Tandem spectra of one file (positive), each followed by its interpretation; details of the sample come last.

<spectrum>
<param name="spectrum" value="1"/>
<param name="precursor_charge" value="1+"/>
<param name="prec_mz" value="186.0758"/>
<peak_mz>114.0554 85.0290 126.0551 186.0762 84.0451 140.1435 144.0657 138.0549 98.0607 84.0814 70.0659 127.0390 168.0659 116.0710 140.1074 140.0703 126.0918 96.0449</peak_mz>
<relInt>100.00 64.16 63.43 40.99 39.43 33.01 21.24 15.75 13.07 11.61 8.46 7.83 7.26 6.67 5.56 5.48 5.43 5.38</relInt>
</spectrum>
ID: Composition C8H12NO4+; not identified further. Estimated probability 1.00. tR 44 s.
Peaks: m/z 186.0762 C8H12NO4+ precursor; m/z 168.0659 C8H10NO3+; m/z 144.0657 C6H10NO3+; m/z 140.0703 C7H10NO2+; m/z 138.0549 C7H8NO2+; m/z 127.0390 C6H7O3+; m/z 126.0551 C6H8NO2+; m/z 116.0710 C5H10NO2+; m/z 114.0554 C5H8NO2+; m/z 98.0607 C5H8NO+; m/z 96.0449 C5H6NO+; m/z 85.0290 C4H5O2+; m/z 84.0814 C5H10N+; m/z 84.0451 C4H6NO+; m/z 70.0659 C4H8N+

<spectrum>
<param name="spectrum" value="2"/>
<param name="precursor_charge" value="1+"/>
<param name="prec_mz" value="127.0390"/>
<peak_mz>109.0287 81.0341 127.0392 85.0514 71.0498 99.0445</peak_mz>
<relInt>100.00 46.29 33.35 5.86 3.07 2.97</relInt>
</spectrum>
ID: Composition C6H7O3+; not identified further. Possibly formed in the source. Estimated probability 1.00. tR 59 s.
Peaks: m/z 127.0392 C6H7O3+ precursor; m/z 109.0287 C6H5O2+; m/z 81.0341 C5H5O+

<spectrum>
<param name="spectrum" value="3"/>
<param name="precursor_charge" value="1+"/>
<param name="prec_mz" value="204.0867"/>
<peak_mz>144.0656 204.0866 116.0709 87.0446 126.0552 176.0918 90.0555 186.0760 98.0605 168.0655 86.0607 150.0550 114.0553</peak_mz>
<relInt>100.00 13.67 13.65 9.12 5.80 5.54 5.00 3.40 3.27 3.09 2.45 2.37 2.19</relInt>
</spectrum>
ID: Composition C8H14NO5+; not identified further. Estimated probability 1.00. tR 64 s.
Peaks: m/z 204.0866 C8H14NO5+ precursor; m/z 176.0918 C7H14NO4+; m/z 144.0656 C6H10NO3+; m/z 126.0552 C6H8NO2+; m/z 116.0709 C5H10NO2+; m/z 90.0555 C3H8NO2+; m/z 87.0446 C4H7O2+

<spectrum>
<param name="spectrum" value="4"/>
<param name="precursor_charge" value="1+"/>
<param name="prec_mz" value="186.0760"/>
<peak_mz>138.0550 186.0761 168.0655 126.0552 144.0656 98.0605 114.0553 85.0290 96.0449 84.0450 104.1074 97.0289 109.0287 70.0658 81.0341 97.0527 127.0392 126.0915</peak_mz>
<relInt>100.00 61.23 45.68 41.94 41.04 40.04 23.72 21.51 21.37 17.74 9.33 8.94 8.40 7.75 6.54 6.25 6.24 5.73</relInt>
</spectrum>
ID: Composition C8H12NO4+; not identified further. Estimated probability 1.00. tR 72 s.
Peaks: m/z 186.0761 C8H12NO4+ precursor; m/z 168.0655 C8H10NO3+; m/z 144.0656 C6H10NO3+; m/z 138.0550 C7H8NO2+; m/z 127.0392 C6H7O3+; m/z 126.0552 C6H8NO2+; m/z 114.0553 C5H8NO2+; m/z 109.0287 C6H5O2+; m/z 98.0605 C5H8NO+; m/z 97.0289 C5H5O2+; m/z 96.0449 C5H6NO+; m/z 85.0290 C4H5O2+; m/z 84.0450 C4H6NO+; m/z 81.0341 C5H5O+; m/z 70.0658 C4H8N+

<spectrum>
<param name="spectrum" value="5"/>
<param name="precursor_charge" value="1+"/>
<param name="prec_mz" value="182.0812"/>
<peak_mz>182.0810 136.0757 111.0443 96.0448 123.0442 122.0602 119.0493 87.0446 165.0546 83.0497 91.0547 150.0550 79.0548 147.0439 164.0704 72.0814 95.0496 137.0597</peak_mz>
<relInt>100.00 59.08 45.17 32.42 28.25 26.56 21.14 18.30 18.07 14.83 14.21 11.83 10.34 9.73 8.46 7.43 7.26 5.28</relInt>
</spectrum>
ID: Composition C9H12NO3+; not identified further. Estimated probability 1.00. tR 75 s.
Peaks: m/z 182.0810 C9H12NO3+ precursor; m/z 165.0546 C9H9O3+; m/z 164.0704 C9H10NO2+; m/z 150.0550 C8H8NO2+; m/z 147.0439 C9H7O2+; m/z 137.0597 C8H9O2+; m/z 136.0757 C8H10NO+; m/z 123.0442 C7H7O2+; m/z 122.0602 C7H8NO+; m/z 119.0493 C8H7O+; m/z 111.0443 C6H7O2+; m/z 96.0448 C5H6NO+; m/z 95.0496 C6H7O+; m/z 91.0547 C7H7+; m/z 87.0446 C4H7O2+; m/z 83.0497 C5H7O+; m/z 79.0548 C6H7+

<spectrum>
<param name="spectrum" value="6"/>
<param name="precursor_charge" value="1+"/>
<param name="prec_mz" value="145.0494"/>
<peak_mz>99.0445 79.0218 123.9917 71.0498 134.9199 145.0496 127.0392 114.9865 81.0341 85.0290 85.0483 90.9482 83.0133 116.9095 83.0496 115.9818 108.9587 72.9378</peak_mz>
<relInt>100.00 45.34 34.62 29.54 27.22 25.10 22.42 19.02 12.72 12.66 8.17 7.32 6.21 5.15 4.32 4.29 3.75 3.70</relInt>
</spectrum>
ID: Composition C6H9O4+; not identified further. Estimated probability 1.00. tR 98 s.
Peaks: m/z 145.0496 C6H9O4+ precursor; m/z 127.0392 C6H7O3+; m/z 99.0445 C5H7O2+; m/z 85.0290 C4H5O2+; m/z 83.0496 C5H7O+; m/z 83.0133 C4H3O2+; m/z 81.0341 C5H5O+; m/z 71.0498 C4H7O+

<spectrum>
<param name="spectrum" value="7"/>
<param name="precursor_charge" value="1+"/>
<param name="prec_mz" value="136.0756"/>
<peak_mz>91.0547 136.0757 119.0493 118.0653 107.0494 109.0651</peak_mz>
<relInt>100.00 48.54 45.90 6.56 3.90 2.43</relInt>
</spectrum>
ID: Composition C8H10NO+; not identified further. Estimated probability 1.00. tR 117 s.
Peaks: m/z 136.0757 C8H10NO+ precursor; m/z 119.0493 C8H7O+; m/z 118.0653 C8H8N+; m/z 91.0547 C7H7+

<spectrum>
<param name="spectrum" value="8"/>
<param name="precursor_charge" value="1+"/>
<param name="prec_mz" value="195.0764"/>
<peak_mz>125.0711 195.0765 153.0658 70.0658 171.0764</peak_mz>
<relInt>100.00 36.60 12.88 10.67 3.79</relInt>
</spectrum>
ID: Composition C9H11N2O3+; not identified further. Estimated probability 1.00. tR 157 s.
Peaks: m/z 195.0765 C9H11N2O3+ precursor; m/z 153.0658 C7H9N2O2+; m/z 125.0711 C6H9N2O+; m/z 70.0658 C4H8N+

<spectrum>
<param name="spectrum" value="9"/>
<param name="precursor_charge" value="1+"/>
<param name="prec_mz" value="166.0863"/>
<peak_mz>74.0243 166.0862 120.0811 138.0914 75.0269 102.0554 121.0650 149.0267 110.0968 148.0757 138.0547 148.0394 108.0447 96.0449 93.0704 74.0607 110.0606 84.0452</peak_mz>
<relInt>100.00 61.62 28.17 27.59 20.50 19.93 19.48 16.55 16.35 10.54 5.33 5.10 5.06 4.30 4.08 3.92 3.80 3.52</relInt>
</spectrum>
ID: Composition C9H12NO2+; not identified further. Estimated probability 0.98. tR 176 s.
Peaks: m/z 166.0862 C9H12NO2+ precursor; m/z 148.0757 C9H10NO+; m/z 138.0914 C8H12NO+; m/z 138.0547 C7H8NO2+; m/z 121.0650 C8H9O+; m/z 120.0811 C8H10N+; m/z 110.0968 C7H12N+; m/z 108.0447 C6H6NO+; m/z 102.0554 C4H8NO2+; m/z 96.0449 C5H6NO+; m/z 93.0704 C7H9+; m/z 74.0243 C2H4NO2+

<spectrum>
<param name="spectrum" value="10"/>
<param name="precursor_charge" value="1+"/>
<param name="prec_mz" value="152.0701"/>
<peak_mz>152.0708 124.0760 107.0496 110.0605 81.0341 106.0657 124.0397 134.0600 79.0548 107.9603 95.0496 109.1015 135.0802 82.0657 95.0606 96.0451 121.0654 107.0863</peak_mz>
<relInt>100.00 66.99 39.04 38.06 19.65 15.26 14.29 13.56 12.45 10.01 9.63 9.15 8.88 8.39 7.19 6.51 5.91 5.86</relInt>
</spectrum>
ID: Composition C8H10NO2+; not identified further. Estimated probability 1.00. tR 191 s.
Peaks: m/z 152.0708 C8H10NO2+ precursor; m/z 134.0600 C8H8NO+; m/z 124.0760 C7H10NO+; m/z 124.0397 C6H6NO2+; m/z 110.0605 C6H8NO+; m/z 107.0496 C7H7O+; m/z 106.0657 C7H8N+; m/z 96.0451 C5H6NO+; m/z 95.0496 C6H7O+; m/z 82.0657 C5H8N+; m/z 81.0341 C5H5O+; m/z 79.0548 C6H7+

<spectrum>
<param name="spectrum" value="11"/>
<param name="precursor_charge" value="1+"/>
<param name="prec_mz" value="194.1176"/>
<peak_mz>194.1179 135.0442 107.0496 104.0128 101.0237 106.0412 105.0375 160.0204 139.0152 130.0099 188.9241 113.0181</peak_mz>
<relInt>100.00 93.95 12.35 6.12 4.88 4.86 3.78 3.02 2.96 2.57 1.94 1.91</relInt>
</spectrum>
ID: Composition C11H16NO2+; not identified further. Estimated probability 1.00. tR 221 s.
Peaks: m/z 194.1179 C11H16NO2+ precursor; m/z 135.0442 C8H7O2+; m/z 107.0496 C7H7O+

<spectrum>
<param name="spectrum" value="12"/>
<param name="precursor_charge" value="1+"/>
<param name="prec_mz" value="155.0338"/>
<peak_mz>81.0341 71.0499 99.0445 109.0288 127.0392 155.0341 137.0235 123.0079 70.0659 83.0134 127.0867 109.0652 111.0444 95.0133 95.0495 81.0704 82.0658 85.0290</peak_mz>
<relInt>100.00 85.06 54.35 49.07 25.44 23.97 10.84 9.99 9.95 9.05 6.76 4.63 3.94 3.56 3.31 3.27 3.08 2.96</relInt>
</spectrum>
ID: Tentative: patulin (C7H6O4, [M+H]+), OC1OCC=C2OC(=O)C=C21, or a close isomer. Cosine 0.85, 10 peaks. tR 222 s.
Peaks: m/z 155.0341 C7H7O4+ precursor; m/z 137.0235 C7H5O3+; m/z 127.0392 C6H7O3+; m/z 109.0288 C6H5O2+; m/z 99.0445 C5H7O2+; m/z 85.0290 C4H5O2+; m/z 83.0134 C4H3O2+; m/z 81.0341 C5H5O+; m/z 71.0499 C4H7O+

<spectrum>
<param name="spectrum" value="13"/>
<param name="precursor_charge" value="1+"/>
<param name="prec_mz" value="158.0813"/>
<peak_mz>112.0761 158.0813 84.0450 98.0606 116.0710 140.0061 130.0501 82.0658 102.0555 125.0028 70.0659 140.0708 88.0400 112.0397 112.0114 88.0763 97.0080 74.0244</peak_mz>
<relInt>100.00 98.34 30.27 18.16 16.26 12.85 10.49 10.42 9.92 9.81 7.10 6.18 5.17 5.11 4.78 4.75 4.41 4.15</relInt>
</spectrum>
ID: Composition C7H12NO3+; not identified further. Estimated probability 1.00. tR 293 s.
Peaks: m/z 158.0813 C7H12NO3+ precursor; m/z 140.0708 C7H10NO2+; m/z 130.0501 C5H8NO3+; m/z 116.0710 C5H10NO2+; m/z 112.0761 C6H10NO+; m/z 112.0397 C5H6NO2+; m/z 102.0555 C4H8NO2+; m/z 98.0606 C5H8NO+; m/z 88.0763 C4H10NO+; m/z 88.0400 C3H6NO2+; m/z 84.0450 C4H6NO+; m/z 82.0658 C5H8N+; m/z 74.0244 C2H4NO2+; m/z 70.0659 C4H8N+

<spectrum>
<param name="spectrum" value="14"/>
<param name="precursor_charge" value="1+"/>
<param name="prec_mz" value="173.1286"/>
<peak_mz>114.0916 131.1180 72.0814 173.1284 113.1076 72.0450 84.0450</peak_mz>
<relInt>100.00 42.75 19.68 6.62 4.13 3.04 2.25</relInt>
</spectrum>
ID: N-(4-acetamidobutyl)acetamide, C8H16N2O2, [M+H]+, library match (level 2). SMILES CC(=O)NCCCCNC(C)=O. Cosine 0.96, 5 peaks. tR 307 s.
Peaks: m/z 173.1284 C8H17N2O2+ precursor; m/z 131.1180 C6H15N2O+; m/z 114.0916 C6H12NO+ (piece *CCCCNC(C)=O); m/z 113.1076 C6H13N2+; m/z 72.0814 C4H10N+; m/z 72.0450 C3H6NO+

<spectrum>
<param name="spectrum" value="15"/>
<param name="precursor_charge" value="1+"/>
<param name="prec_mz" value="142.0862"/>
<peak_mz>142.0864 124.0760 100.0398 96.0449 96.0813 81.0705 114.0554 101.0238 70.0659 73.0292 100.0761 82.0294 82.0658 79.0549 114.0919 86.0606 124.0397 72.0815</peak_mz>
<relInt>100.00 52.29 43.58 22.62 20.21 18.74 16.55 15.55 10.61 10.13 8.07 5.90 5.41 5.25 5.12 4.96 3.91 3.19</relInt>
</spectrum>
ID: Composition C7H12NO2+; not identified further. Estimated probability 0.97. tR 330 s.
Peaks: m/z 142.0864 C7H12NO2+ precursor; m/z 124.0760 C7H10NO+; m/z 114.0919 C6H12NO+; m/z 114.0554 C5H8NO2+; m/z 100.0761 C5H10NO+; m/z 100.0398 C4H6NO2+; m/z 96.0813 C6H10N+; m/z 96.0449 C5H6NO+; m/z 86.0606 C4H8NO+; m/z 82.0658 C5H8N+; m/z 82.0294 C4H4NO+; m/z 81.0705 C6H9+; m/z 79.0549 C6H7+; m/z 73.0292 C3H5O2+; m/z 72.0815 C4H10N+; m/z 70.0659 C4H8N+

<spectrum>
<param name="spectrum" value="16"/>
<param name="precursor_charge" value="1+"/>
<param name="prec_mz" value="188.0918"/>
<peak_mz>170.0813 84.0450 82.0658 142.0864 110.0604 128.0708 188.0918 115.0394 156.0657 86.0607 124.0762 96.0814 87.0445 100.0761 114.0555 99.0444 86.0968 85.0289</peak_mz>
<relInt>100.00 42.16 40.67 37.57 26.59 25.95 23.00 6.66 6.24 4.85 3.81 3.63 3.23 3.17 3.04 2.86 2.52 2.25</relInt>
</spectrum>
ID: Likely formula C8H13NO4 ([M+H]+, ion C8H14NO4+). Estimated probability 0.74. tR 331 s.
Peaks: m/z 188.0918 C8H14NO4+ precursor; m/z 170.0813 C8H12NO3+; m/z 156.0657 C7H10NO3+; m/z 142.0864 C7H12NO2+; m/z 128.0708 C6H10NO2+; m/z 115.0394 C5H7O3+; m/z 110.0604 C6H8NO+; m/z 86.0607 C4H8NO+; m/z 84.0450 C4H6NO+; m/z 82.0658 C5H8N+

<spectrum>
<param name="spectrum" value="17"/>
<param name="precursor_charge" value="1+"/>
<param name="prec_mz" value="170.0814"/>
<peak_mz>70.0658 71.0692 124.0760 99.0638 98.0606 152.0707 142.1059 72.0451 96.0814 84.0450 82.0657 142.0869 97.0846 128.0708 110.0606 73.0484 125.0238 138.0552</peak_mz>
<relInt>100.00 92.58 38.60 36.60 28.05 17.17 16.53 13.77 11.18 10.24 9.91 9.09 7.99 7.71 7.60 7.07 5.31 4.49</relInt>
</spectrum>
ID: Composition C8H12NO3+; not identified further. Estimated probability 0.98. tR 335 s.
Peaks: m/z 152.0707 C8H10NO2+; m/z 142.0869 C7H12NO2+; m/z 138.0552 C7H8NO2+; m/z 128.0708 C6H10NO2+; m/z 125.0238 C6H5O3+; m/z 124.0760 C7H10NO+; m/z 110.0606 C6H8NO+; m/z 98.0606 C5H8NO+; m/z 96.0814 C6H10N+; m/z 84.0450 C4H6NO+; m/z 82.0657 C5H8N+; m/z 72.0451 C3H6NO+; m/z 70.0658 C4H8N+

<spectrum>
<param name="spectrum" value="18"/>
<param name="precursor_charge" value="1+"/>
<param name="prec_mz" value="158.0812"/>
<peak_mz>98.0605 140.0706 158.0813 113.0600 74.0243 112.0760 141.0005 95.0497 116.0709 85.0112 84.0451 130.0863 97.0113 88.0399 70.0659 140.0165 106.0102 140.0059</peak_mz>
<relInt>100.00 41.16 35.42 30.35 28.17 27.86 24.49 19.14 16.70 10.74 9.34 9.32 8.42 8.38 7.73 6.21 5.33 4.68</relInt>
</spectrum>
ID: Composition C7H12NO3+; not identified further. Estimated probability 0.98. tR 338 s.
Peaks: m/z 158.0813 C7H12NO3+ precursor; m/z 140.0706 C7H10NO2+; m/z 130.0863 C6H12NO2+; m/z 116.0709 C5H10NO2+; m/z 113.0600 C6H9O2+; m/z 112.0760 C6H10NO+; m/z 98.0605 C5H8NO+; m/z 95.0497 C6H7O+; m/z 88.0399 C3H6NO2+; m/z 84.0451 C4H6NO+; m/z 74.0243 C2H4NO2+; m/z 70.0659 C4H8N+

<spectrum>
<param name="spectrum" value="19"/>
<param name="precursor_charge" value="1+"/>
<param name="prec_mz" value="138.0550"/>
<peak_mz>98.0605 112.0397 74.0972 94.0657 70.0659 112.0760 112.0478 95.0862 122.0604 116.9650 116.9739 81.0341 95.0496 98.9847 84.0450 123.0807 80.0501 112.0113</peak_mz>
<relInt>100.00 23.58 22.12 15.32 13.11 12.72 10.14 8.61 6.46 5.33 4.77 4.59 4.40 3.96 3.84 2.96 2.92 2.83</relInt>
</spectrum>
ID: Composition C7H8NO2+; not identified further. Estimated probability 0.94. tR 341 s.
Peaks: m/z 112.0397 C5H6NO2+; m/z 95.0496 C6H7O+; m/z 94.0657 C6H8N+; m/z 81.0341 C5H5O+

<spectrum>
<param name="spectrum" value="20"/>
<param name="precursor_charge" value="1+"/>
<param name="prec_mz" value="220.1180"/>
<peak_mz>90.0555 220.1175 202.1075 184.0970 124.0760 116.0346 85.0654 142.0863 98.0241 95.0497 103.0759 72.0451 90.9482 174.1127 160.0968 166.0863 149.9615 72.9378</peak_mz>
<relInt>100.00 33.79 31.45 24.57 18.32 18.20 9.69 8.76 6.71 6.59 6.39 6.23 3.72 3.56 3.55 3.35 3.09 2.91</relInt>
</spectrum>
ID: [M+H]+, C9H17NO5, CC(C)(CO)C(O)C(=O)NCCC(=O)O, pantothenic acid [level 2]. tR 379 s.
Peaks: m/z 220.1175 C9H18NO5+ precursor; m/z 202.1075 C9H16NO4+; m/z 184.0970 C9H14NO3+; m/z 174.1127 C8H16NO3+; m/z 166.0863 C9H12NO2+; m/z 160.0968 C7H14NO3+ (piece *CNC(=O)C(O)C(C)(C)CO); m/z 142.0863 C7H12NO2+; m/z 124.0760 C7H10NO+; m/z 116.0346 C4H6NO3+ (piece *C(=O)NCCC(=O)O); m/z 103.0759 C5H11O2+ (piece *C(O)C(C)(C)CO); m/z 98.0241 C4H4NO2+; m/z 95.0497 C6H7O+; m/z 90.0555 C3H8NO2+; m/z 85.0654 C5H9O+; m/z 72.0451 C3H6NO+

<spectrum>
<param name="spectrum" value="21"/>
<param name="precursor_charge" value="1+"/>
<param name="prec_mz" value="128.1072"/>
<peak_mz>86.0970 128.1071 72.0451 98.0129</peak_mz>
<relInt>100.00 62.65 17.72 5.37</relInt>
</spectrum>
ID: Composition C7H14NO+; not identified further. Estimated probability 1.00. tR 384 s.
Peaks: m/z 128.1071 C7H14NO+ precursor; m/z 86.0970 C5H12N+; m/z 72.0451 C3H6NO+

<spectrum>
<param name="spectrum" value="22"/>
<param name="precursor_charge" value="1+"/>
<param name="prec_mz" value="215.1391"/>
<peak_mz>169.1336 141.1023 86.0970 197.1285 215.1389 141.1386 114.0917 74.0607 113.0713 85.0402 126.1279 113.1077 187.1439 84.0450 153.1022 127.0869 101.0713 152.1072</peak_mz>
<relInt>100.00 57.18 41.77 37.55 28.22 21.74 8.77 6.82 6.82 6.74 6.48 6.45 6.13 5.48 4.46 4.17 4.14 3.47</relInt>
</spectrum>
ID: Likely formula C10H18N2O3 ([M+H]+, ion C10H19N2O3+). Estimated probability 0.97. tR 398 s.
Peaks: m/z 215.1389 C10H19N2O3+ precursor; m/z 197.1285 C10H17N2O2+; m/z 187.1439 C9H19N2O2+; m/z 169.1336 C9H17N2O+; m/z 153.1022 C8H13N2O+; m/z 141.1386 C8H17N2+; m/z 141.1023 C7H13N2O+; m/z 127.0869 C6H11N2O+; m/z 126.1279 C8H16N+; m/z 114.0917 C6H12NO+; m/z 113.1077 C6H13N2+; m/z 113.0713 C5H9N2O+; m/z 101.0713 C4H9N2O+; m/z 86.0970 C5H12N+; m/z 85.0402 C3H5N2O+; m/z 84.0450 C4H6NO+; m/z 74.0607 C3H8NO+
Candidates for C10H18N2O3 [M+H]+, with the chance of each: CC(C)CC1NC(=O)C(C(C)O)NC1=O: 0.23; 3-butan-2-yl-6-(1-hydroxyethyl)piperazine-2,5-dione, CCC(C)C1NC(=O)C(C(C)O)NC1=O (in silico): 0.10; CC(C)CC1NC(C(C)C(=O)O)NC1=O: 0.03; none of these: 0.64

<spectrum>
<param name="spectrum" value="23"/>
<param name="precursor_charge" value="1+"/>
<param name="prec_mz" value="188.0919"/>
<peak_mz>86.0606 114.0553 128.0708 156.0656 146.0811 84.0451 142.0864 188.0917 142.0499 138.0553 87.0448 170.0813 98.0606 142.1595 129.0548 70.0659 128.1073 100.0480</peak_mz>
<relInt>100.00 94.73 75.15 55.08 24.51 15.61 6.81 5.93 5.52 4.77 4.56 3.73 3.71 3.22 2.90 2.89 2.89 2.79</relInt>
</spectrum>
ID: Composition C8H14NO4+; not identified further. Estimated probability 1.00. tR 399 s.
Peaks: m/z 188.0917 C8H14NO4+ precursor; m/z 156.0656 C7H10NO3+; m/z 146.0811 C6H12NO3+; m/z 142.0864 C7H12NO2+; m/z 142.0499 C6H8NO3+; m/z 138.0553 C7H8NO2+; m/z 128.0708 C6H10NO2+; m/z 114.0553 C5H8NO2+; m/z 87.0448 C4H7O2+; m/z 86.0606 C4H8NO+; m/z 84.0451 C4H6NO+

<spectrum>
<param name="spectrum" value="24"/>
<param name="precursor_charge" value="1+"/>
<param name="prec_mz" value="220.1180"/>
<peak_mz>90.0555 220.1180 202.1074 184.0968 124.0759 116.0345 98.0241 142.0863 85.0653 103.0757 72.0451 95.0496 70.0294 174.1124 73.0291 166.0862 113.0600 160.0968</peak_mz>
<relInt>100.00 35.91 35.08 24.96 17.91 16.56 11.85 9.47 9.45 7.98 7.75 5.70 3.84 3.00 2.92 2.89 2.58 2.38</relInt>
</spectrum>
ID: Putatively pantothenic acid (C9H17NO5, [M+H]+): CC(C)(CO)C(O)C(=O)NCCC(=O)O. tR 403 s.
Peaks: m/z 220.1180 C9H18NO5+ precursor; m/z 202.1074 C9H16NO4+; m/z 184.0968 C9H14NO3+; m/z 174.1124 C8H16NO3+; m/z 166.0862 C9H12NO2+; m/z 160.0968 C7H14NO3+ (piece *CNC(=O)C(O)C(C)(C)CO); m/z 142.0863 C7H12NO2+; m/z 124.0759 C7H10NO+; m/z 116.0345 C4H6NO3+ (piece *C(=O)NCCC(=O)O); m/z 113.0600 C6H9O2+; m/z 103.0757 C5H11O2+ (piece *C(O)C(C)(C)CO); m/z 98.0241 C4H4NO2+; m/z 95.0496 C6H7O+; m/z 90.0555 C3H8NO2+; m/z 85.0653 C5H9O+; m/z 73.0291 C3H5O2+; m/z 72.0451 C3H6NO+; m/z 70.0294 C3H4NO+

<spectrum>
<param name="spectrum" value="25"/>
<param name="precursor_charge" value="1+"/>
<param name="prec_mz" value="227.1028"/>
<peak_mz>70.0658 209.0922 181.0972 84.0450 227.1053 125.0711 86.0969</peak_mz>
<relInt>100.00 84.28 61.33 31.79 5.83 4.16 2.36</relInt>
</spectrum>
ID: Composition C10H15N2O4+; not identified further. Likely class: Carboxylic acids and derivatives. Estimated probability 1.00. tR 420 s.
Peaks: m/z 227.1053 C10H15N2O4+ precursor; m/z 209.0922 C10H13N2O3+; m/z 181.0972 C9H13N2O2+; m/z 125.0711 C6H9N2O+; m/z 84.0450 C4H6NO+; m/z 70.0658 C4H8N+

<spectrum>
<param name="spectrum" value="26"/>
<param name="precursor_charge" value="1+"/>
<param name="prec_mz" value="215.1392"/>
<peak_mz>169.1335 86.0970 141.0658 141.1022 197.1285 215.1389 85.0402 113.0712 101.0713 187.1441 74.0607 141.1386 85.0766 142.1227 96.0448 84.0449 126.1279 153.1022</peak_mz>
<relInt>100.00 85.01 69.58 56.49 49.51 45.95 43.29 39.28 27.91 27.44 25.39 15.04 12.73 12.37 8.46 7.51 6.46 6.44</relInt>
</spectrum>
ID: Composition C10H19N2O3+; not identified further. Estimated probability 1.00. tR 445 s.
Peaks: m/z 215.1389 C10H19N2O3+ precursor; m/z 197.1285 C10H17N2O2+; m/z 187.1441 C9H19N2O2+; m/z 169.1335 C9H17N2O+; m/z 153.1022 C8H13N2O+; m/z 142.1227 C8H16NO+; m/z 141.1386 C8H17N2+; m/z 141.1022 C7H13N2O+; m/z 141.0658 C6H9N2O2+; m/z 126.1279 C8H16N+; m/z 113.0712 C5H9N2O+; m/z 101.0713 C4H9N2O+; m/z 96.0448 C5H6NO+; m/z 86.0970 C5H12N+; m/z 85.0766 C4H9N2+; m/z 85.0402 C3H5N2O+; m/z 84.0449 C4H6NO+; m/z 74.0607 C3H8NO+

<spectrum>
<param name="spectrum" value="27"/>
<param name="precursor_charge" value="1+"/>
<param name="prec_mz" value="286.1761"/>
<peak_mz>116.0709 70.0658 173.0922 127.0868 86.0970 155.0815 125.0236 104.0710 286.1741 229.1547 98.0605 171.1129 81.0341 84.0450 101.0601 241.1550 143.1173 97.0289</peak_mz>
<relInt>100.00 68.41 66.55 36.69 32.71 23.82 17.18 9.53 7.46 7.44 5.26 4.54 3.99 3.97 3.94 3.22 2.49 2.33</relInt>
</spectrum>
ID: Likely formula C13H23N3O4 ([M+H]+, ion C13H24N3O4+). Estimated probability 0.91. tR 449 s.
Peaks: m/z 286.1741 C13H24N3O4+ precursor; m/z 229.1547 C11H21N2O3+; m/z 173.0922 C7H13N2O3+; m/z 171.1129 C8H15N2O2+; m/z 155.0815 C7H11N2O2+; m/z 127.0868 C6H11N2O+; m/z 125.0236 C6H5O3+; m/z 116.0709 C5H10NO2+; m/z 104.0710 C4H10NO2+; m/z 98.0605 C5H8NO+; m/z 86.0970 C5H12N+; m/z 70.0658 C4H8N+
Candidates for C13H23N3O4 [M+H]+, with the chance of each: Gly-Pro-Ile, CCC(C)C(NC(=O)C1CCCN1C(=O)CN)C(=O)O: 0.14; Gly-Pro-Leu, CC(C)CC(NC(=O)C1CCCN1C(=O)CN)C(=O)O: 0.10; none of these: 0.76

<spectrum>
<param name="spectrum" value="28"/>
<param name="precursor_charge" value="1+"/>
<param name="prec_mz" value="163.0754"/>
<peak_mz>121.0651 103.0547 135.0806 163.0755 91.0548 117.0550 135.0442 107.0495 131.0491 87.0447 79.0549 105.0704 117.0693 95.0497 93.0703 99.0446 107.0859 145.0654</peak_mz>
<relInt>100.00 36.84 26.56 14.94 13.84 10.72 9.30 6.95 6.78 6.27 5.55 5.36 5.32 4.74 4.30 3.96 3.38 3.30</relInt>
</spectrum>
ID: Composition C10H11O2+; not identified further. Estimated probability 1.00. tR 450 s.
Peaks: m/z 163.0755 C10H11O2+ precursor; m/z 135.0806 C9H11O+; m/z 135.0442 C8H7O2+; m/z 131.0491 C9H7O+; m/z 121.0651 C8H9O+; m/z 117.0693 C9H9+; m/z 107.0495 C7H7O+; m/z 105.0704 C8H9+; m/z 103.0547 C8H7+; m/z 95.0497 C6H7O+; m/z 93.0703 C7H9+; m/z 91.0548 C7H7+; m/z 87.0447 C4H7O2+; m/z 79.0549 C6H7+

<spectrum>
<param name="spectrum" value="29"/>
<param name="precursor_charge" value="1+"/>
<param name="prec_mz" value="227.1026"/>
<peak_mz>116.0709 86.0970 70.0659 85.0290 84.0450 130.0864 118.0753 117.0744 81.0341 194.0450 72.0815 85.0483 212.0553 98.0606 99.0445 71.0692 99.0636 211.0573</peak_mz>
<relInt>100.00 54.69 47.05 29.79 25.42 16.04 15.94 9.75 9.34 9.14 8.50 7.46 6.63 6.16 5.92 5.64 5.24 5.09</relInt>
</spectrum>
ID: Likely formula C10H14N2O4 ([M+H]+, ion C10H15N2O4+). Estimated probability 0.91. tR 455 s.
Peaks: m/z 130.0864 C6H12NO2+; m/z 116.0709 C5H10NO2+; m/z 99.0445 C5H7O2+; m/z 98.0606 C5H8NO+; m/z 86.0970 C5H12N+; m/z 85.0290 C4H5O2+; m/z 84.0450 C4H6NO+; m/z 81.0341 C5H5O+; m/z 72.0815 C4H10N+; m/z 70.0659 C4H8N+

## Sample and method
Species named by the depositors: Streptomyces
MS platform: Q Exactive
Extract: methanol
Genotype: wild type
Title: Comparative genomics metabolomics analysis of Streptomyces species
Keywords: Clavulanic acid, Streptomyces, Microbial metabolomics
